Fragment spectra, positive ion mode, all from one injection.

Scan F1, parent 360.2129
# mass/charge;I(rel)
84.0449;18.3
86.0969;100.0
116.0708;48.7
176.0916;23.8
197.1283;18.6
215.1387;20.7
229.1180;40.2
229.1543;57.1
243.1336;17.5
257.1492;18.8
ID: Likely formula C16H29N3O6 ([M+H]+, ion C16H30N3O6+). RT 3.3 min.
Fragment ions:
  m/z 84.0449 C4H6NO+
  m/z 86.0969 C5H12N+
  m/z 116.0708 C5H10NO2+
  m/z 176.0916 C7H14NO4+
  m/z 197.1283 C10H17N2O2+
  m/z 215.1387 C10H19N2O3+
  m/z 229.1180 C10H17N2O4+
  m/z 229.1543 C11H21N2O3+
  m/z 243.1336 C11H19N2O4+
  m/z 257.1492 C12H21N2O4+

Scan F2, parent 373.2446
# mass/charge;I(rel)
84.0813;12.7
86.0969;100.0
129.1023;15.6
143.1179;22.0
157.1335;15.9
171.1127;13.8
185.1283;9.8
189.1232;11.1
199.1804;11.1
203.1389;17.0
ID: Likely formula C17H32N4O5 ([M+H]+, ion C17H33N4O5+). RT 3.3 min.
Fragment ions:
  m/z 84.0813 C5H10N+
  m/z 86.0969 C5H12N+
  m/z 129.1023 C6H13N2O+
  m/z 143.1179 C7H15N2O+
  m/z 157.1335 C8H17N2O+
  m/z 171.1127 C8H15N2O2+
  m/z 185.1283 C9H17N2O2+
  m/z 189.1232 C8H17N2O3+
  m/z 199.1804 C11H23N2O+
  m/z 203.1389 C9H19N2O3+

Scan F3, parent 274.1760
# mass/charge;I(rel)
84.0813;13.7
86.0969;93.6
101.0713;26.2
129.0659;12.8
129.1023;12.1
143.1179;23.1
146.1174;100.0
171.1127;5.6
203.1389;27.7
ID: Likely formula C12H23N3O4 ([M+H]+, ion C12H24N3O4+). RT 3.3 min.
Fragment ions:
  m/z 84.0813 C5H10N+
  m/z 86.0969 C5H12N+
  m/z 101.0713 C4H9N2O+
  m/z 129.0659 C5H9N2O2+
  m/z 129.1023 C6H13N2O+
  m/z 143.1179 C7H15N2O+
  m/z 146.1174 C7H16NO2+
  m/z 171.1127 C8H15N2O2+
  m/z 203.1389 C9H19N2O3+

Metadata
Source given for the study: environmental samples
Instrument: Q Exactive
Study design: Seawater dissolved organic matter from a California red tide event was profiled by LC-MS/MS in positive mode. Samples were acquired with standard data-dependent acquisition and with IODA-guided acquisition, across several sample types and sites with triplicate injections.
Method: IODA acquisition, positive mode
Material: seawater dissolved organic matter
Title: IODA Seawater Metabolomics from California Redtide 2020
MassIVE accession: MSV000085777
